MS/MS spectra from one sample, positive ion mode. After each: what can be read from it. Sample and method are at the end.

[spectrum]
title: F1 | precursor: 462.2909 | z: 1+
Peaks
mz:87.045 ab:8 (C4H7O2+)
mz:89.060 ab:100 (C4H9O2+)
mz:99.045 ab:4 (C5H7O2+)
mz:101.060 ab:18 (C5H9O2+)
mz:133.086 ab:74 (C6H13O3+)
mz:145.086 ab:20 (C7H13O3+)
mz:151.097 ab:5 (C6H15O4+)
mz:177.113 ab:14 (C8H17O4+)
mz:189.113 ab:4 (C9H17O4+)
mz:195.123 ab:6 (C8H19O5+)
mz:239.150 ab:5 (C10H23O6+)
mz:381.119 ab:4
mz:409.112 ab:5
mz:445.264 ab:21 (C19H41O11+ (loss of NH3))
ID: C19H44NO11+; most likely C19H40O11 as [M+NH4]+. No structure assigned. Observed at 3.8 min.

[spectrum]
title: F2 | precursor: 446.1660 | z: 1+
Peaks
mz:89.060 ab:100 (C4H9O2+)
mz:133.086 ab:65 (C6H13O3+)
mz:177.113 ab:17 (C8H17O4+)
mz:259.097 ab:17
mz:273.113 ab:17 (C16H17O4+)
mz:283.175 ab:81
mz:301.107 ab:18 (C17H17O5+)
mz:319.119 ab:21 (C17H19O6+)
mz:347.113 ab:37 (C18H19O7+ (loss of CH9NO4))
mz:365.124 ab:33 (C18H21O8+ (loss of CH7NO3))
mz:375.108 ab:23 (C19H19O8+ (loss of H9NO3))
mz:383.134 ab:17 (C18H23O9+ (loss of CH5NO2))
mz:393.117 ab:51
mz:411.128 ab:51
ID: C19H28NO11+; most likely C19H24O11 as [M+NH4]+. No structure assigned. Observed at 3.5 min.

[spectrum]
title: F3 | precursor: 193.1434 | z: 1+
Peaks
mz:91.054 ab:8 (C7H7+)
mz:99.081 ab:10 (C6H11O+ (loss of C3H10O3))
mz:105.070 ab:22 (C8H9+ (loss of CH12O4))
mz:117.055 ab:25
mz:117.091 ab:100 (C6H13O2+ (loss of C3H8O2))
mz:119.050 ab:8
mz:119.086 ab:13
mz:120.053 ab:10
mz:133.065 ab:8
mz:133.101 ab:10
mz:147.081 ab:15
mz:147.117 ab:8
mz:175.074 ab:8
mz:176.071 ab:10
ID: C9H21O4+; most likely C9H20O4 as [M+H]+. No structure assigned. Observed at 3.6 min.

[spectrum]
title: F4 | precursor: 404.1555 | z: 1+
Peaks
mz:87.045 ab:100 (C4H7O2+)
mz:89.060 ab:18 (C4H9O2+)
mz:113.060 ab:15 (C6H9O2+)
mz:131.071 ab:11 (C6H11O3+)
mz:217.086 ab:10 (C13H13O3+)
mz:277.108 ab:12 (C15H17O5+)
mz:305.102 ab:19 (C16H17O6+ (loss of CH9NO4))
mz:323.113 ab:32 (C16H19O7+ (loss of CH7NO3))
mz:333.096 ab:16
mz:333.134 ab:11
mz:341.123 ab:14
mz:351.107 ab:33
mz:351.145 ab:15
mz:369.118 ab:31
ID: C17H26NO10+; most likely C17H22O10 as [M+NH4]+. No structure assigned. Observed at 3.6 min.

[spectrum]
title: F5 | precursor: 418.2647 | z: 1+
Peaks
mz:87.045 ab:11 (C4H7O2+)
mz:89.060 ab:100 (C4H9O2+)
mz:101.060 ab:27 (C5H9O2+)
mz:133.086 ab:83 (C6H13O3+)
mz:145.086 ab:23 (C7H13O3+)
mz:177.112 ab:12 (C8H17O4+)
mz:319.118 ab:15
mz:337.091 ab:9
mz:337.129 ab:14
mz:347.113 ab:12
mz:365.124 ab:17
mz:383.096 ab:8
mz:383.137 ab:16
mz:401.239 ab:31 (C17H37O10+ (loss of NH3))
ID: C17H40NO10+; most likely C17H36O10 as [M+NH4]+. No structure assigned. Observed at 3.5 min.

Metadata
Source given for the study: environmental samples
MS platform: Q Exactive
Preparation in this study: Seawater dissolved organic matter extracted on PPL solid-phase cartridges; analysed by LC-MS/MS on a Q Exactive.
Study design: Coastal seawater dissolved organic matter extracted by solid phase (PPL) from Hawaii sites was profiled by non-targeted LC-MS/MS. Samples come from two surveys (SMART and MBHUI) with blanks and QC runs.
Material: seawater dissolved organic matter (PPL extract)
Extract: PPL solid phase extraction
Setting: coastal survey (SMART)
Project: Hawaii SMART and MBHUI coastal survey by LC-MS/MS
MassIVE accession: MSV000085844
